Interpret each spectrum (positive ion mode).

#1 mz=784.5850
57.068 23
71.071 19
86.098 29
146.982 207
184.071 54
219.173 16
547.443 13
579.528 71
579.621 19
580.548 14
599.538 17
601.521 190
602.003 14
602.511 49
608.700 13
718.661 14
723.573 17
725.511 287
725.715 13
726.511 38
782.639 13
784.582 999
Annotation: Tentative composition C42H84NNaO8P+. Likely class: Glycerophospholipids. Estimated probability 0.63. It comes off at 6.2 min.
Fragment ions: 146.982: C2H5NaO4P+ | 599.538: C38H72NaO3+ | 601.521: C39H69O4+ | 602.511: C36H69NNaO4+ | 725.511: C39H75NaO8P+ (loss of C3H9N) | 784.582: precursor

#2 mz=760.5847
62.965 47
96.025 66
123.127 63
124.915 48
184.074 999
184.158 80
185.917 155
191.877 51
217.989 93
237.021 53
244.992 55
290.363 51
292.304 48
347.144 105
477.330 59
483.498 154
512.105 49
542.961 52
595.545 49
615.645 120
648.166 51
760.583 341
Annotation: [M+H]+ of PC 34:1, C42H82NO8P (rule-based lipid annotation). It comes off at 6.6 min.
Fragment ions: 595.545: C41H71O2+ | 760.583: precursor

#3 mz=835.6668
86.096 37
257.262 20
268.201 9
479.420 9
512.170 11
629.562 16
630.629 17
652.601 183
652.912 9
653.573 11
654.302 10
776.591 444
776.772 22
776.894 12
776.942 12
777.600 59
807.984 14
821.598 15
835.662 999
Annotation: [M+Na]+ of SM 42:2;O2, C47H93N2O6P. Estimated probability 0.94. It comes off at 6.8 min.
Fragment ions: 86.096: C5H12N+ | 776.591: C44H84NNaO6P+ (loss of C3H9N) | 835.662: precursor

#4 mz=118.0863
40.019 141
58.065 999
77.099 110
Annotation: Ion formula C5H12NO2+; adduct and structure open. Estimated probability 0.92. It comes off at 7.0 min.
Fragment ions: 40.019: C2H2N+ (loss of C3H10O2) | 58.065: C3H8N+ (loss of C2H4O2)

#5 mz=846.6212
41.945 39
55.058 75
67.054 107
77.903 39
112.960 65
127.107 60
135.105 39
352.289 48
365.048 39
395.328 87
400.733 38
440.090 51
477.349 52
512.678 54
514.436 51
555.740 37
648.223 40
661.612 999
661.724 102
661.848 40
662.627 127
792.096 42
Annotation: phosphatidylserine; PS 40:1; C46H88NO10P; [M+H]+. It comes off at 7.0 min.
Fragment ions: 67.054: C5H7+ | 395.328: C21H48O4P+ | 661.612: C43H81O4+

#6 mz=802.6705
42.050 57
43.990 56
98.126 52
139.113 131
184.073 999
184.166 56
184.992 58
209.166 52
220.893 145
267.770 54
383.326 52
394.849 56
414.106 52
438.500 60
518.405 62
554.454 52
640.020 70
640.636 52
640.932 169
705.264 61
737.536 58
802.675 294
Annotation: ether phosphatidylcholine; PC O-38:1; C46H92NO7P; [M+H]+. It comes off at 7.4 min.
Fragment ions: 184.073: C5H15NO4P+ | 554.454: C29H65NO6P+ | 802.675: precursor

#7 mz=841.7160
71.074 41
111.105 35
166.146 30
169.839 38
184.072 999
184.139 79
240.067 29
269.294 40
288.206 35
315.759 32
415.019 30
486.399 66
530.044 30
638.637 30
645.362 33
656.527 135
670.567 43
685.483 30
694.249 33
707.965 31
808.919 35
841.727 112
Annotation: [M+H]+ of SM 44:2;O2, C49H97N2O6P (rule-based lipid annotation). It comes off at 7.5 min.

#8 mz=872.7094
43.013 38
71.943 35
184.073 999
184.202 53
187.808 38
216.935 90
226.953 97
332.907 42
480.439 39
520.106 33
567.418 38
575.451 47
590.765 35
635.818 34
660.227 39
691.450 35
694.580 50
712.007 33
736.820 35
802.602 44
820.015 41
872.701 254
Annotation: [M+H]+ of PC 42:1, C50H98NO8P (rule-based lipid annotation). It comes off at 8.2 min.
Fragment ions: 184.073: C5H15NO4P+ | 872.701: precursor

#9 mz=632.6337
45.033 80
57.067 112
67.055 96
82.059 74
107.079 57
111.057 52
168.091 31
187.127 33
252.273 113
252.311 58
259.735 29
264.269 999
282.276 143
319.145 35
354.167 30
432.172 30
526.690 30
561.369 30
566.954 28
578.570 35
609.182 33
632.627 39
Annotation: Level 4: C42H82NO2+. It comes off at 8.4 min.
Fragment ions: 45.033: C2H5O+ | 264.269: C18H34N+ | 632.627: precursor

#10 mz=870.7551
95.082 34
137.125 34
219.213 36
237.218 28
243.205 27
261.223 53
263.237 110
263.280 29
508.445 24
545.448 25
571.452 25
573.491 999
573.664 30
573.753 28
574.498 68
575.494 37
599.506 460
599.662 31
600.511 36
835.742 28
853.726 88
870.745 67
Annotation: triacylglycerol; TG 52:5; C55H96O6; [M+NH4]+. It comes off at 9.8 min.
Fragment ions: 263.237: C18H31O+ | 853.726: C55H97O6+ (loss of NH3) | 870.745: precursor

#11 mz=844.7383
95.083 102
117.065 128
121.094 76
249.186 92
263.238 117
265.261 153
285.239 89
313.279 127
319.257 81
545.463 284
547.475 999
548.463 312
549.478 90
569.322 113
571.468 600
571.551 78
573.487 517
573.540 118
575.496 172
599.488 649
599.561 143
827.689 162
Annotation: [M+NH4]+ of TG 50:4, C53H94O6 (rule-based lipid annotation). It comes off at 9.8 min.
Fragment ions: 249.186: C16H25O2+ | 263.238: C18H31O+ | 573.487: C37H65O4+ | 599.561: C37H75O5+

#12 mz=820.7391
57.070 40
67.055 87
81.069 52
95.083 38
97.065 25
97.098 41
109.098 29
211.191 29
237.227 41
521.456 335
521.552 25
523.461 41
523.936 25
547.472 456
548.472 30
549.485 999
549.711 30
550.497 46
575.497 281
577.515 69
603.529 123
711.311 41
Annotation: triacylglycerol; TG 48:2; C51H94O6; [M+NH4]+. Sum composition; the individual chains are not resolved. It comes off at 10.1 min.
Fragment ions: 57.070: C4H9+ | 67.055: C5H7+ | 521.456: C33H61O4+ | 547.472: C35H63O4+

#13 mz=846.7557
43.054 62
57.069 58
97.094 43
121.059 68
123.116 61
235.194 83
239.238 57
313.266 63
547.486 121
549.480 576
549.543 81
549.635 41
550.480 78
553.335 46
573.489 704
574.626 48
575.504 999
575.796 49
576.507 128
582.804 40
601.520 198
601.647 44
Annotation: [M+NH4]+ of TG 50:3, C53H96O6 (rule-based lipid annotation). It comes off at 10.2 min.
Fragment ions: 43.054: C3H7+ | 57.069: C4H9+ | 123.116: C9H15+ | 549.635: C39H81+ | 573.489: C37H65O4+ | 575.504: C37H67O4+ | 601.520: C39H69O4+

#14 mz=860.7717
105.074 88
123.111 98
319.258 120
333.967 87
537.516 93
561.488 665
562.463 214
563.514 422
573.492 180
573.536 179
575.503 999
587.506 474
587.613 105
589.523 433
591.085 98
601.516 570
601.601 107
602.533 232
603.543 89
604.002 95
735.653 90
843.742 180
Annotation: Level 3: TG 51:3 | C54H98O6 | [M+NH4]+. It comes off at 10.4 min.
Fragment ions: 561.488: C36H65O4+ | 575.503: C37H67O4+ | 587.613: C41H79O+ | 843.742: C54H99O6+ (loss of NH3)

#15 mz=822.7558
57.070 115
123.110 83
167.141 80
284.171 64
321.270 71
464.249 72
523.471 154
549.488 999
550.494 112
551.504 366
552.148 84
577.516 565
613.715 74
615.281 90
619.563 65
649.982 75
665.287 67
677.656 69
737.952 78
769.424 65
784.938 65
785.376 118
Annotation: [M+NH4]+ of TG 48:1, C51H96O6 (rule-based lipid annotation). It comes off at 10.6 min.
Fragment ions: 57.070: C4H9+ | 523.471: C33H63O4+ | 549.488: C35H65O4+ | 551.504: C35H67O4+

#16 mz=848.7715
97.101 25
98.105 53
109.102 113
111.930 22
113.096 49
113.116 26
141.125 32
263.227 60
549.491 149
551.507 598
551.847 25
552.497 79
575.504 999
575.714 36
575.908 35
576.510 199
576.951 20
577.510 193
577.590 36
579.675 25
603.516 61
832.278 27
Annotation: Likely formula C53H98O6 ([M+NH4]+, ion C53H102NO6+). Likely class: Glycerolipids. Estimated probability 0.93. It comes off at 10.7 min.
Fragment ions: 109.102: C8H13+ | 113.096: C7H13O+ | 552.497: C34H66NO4+ | 575.504: C37H67O4+

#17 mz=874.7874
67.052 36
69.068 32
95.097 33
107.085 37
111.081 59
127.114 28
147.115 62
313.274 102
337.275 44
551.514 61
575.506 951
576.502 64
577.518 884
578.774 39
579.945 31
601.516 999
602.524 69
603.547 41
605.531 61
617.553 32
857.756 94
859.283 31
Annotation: triacylglycerol; TG 52:3; C55H100O6; [M+NH4]+. It comes off at 10.7 min.
Fragment ions: 111.081: C7H11O+ | 313.274: C19H37O3+ | 577.518: C37H69O4+

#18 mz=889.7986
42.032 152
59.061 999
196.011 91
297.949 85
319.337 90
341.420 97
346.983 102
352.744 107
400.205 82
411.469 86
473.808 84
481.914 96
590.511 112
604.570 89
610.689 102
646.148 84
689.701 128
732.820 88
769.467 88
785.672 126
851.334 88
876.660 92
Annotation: Ion formula C55H105N2O6+; adduct and structure open. This ion alone may not settle the call. Estimated probability 0.93. It comes off at 10.7 min.
Fragment ions: 59.061: C2H7N2+ | 319.337: C23H43+

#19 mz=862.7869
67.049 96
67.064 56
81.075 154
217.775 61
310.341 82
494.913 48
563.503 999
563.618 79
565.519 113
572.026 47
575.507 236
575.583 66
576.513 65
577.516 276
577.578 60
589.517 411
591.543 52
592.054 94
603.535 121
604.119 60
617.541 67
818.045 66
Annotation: triacylglycerol; TG 51:2; C54H100O6; [M+NH4]+. Only the total of carbons and double bonds is known. It comes off at 10.8 min.
Fragment ions: 563.503: C36H67O4+ | 565.519: C36H69O4+ | 589.517: C38H69O4+ | 603.535: C39H71O4+

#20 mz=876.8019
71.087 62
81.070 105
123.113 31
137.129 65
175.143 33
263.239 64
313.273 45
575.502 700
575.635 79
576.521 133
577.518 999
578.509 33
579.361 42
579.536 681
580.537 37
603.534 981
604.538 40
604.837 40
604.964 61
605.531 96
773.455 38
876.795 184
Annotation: triacylglycerol; TG 52:2; C55H102O6; [M+NH4]+. It comes off at 11.1 min.
Fragment ions: 81.070: C6H9+ | 313.273: C19H37O3+ | 575.502: C37H67O4+ | 576.521: C33H70NO6+ | 577.518: C37H69O4+ | 579.536: C37H71O4+ | 603.534: C39H71O4+ | 876.795: precursor

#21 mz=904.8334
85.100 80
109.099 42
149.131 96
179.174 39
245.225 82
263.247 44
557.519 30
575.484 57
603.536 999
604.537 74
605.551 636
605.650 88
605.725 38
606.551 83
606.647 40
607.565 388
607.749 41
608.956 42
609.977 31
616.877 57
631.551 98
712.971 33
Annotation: Lipid: TG 54:2 (C57H106O6, [M+NH4]+). It comes off at 11.4 min.
Fragment ions: 603.536: C39H71O4+ | 605.551: C39H73O4+ | 607.565: C39H75O4+

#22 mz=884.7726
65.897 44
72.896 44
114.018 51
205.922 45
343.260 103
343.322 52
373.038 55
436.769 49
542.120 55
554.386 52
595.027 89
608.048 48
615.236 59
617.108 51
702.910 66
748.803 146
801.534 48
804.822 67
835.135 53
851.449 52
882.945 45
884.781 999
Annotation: Not annotated. It comes off at 11.5 min.

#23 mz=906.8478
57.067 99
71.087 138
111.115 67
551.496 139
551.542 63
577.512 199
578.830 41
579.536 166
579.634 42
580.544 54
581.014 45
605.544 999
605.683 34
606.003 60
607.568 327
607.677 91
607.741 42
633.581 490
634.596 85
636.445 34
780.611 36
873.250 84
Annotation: Level 3: C57H108O6 | [M+NH4]+ | TG 54:1 or isomer. Sum composition; the individual chains are not resolved. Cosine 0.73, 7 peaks. It comes off at 11.7 min.
Fragment ions: 579.536: C37H71O4+ | 633.581: C41H77O4+

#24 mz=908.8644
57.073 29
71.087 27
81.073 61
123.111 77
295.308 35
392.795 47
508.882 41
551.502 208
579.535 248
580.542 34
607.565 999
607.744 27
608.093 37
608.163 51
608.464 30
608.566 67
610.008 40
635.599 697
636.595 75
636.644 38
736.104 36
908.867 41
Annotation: triacylglycerol; TG 54:0; C57H110O6; [M+NH4]+. It comes off at 11.9 min.
Fragment ions: 551.502: C35H67O4+ | 579.535: C37H71O4+ | 607.565: C39H75O4+ | 635.599: C41H79O4+ | 908.867: precursor

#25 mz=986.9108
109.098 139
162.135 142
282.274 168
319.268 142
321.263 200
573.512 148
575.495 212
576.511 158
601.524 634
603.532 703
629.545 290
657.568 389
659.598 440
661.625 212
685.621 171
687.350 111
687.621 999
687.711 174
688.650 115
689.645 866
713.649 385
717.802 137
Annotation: Formula only (level 4): ion C63H120NO6+; adduct uncertain. It comes off at 11.9 min.
Fragment ions: 321.263: C17H37O5+ | 573.512: C37H67NO3+• | 576.511: C37H68O4+• | 657.568: C42H75NO4+• | 659.598: C43H79O4+ | 689.645: C45H85O4+

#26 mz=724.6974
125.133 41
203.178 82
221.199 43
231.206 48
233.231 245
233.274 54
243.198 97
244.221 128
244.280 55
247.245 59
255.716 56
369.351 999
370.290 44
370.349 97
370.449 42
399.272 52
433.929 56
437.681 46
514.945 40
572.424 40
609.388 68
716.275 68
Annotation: [M+NH4]+ of CE 22:1, C49H86O2 (rule-based lipid annotation). It comes off at 11.9 min.
Fragment ions: 125.133: C9H17+ | 369.351: C27H45+

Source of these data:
Preparation in this study: Lateral prostate snap-frozen, extracted with acetonitrile:isopropanol:water (3:3:2), dried, resuspended in 50% acetonitrile; Q-TOF LC-MS/MS positive mode.
Run type: pooled QC
Method: Q-TOF LC-MS/MS positive mode
Project: Metabolomics Workbench ST000331 - GNPS - Effects of Zinc on GI tract metabolites (Part 2: Prostate)
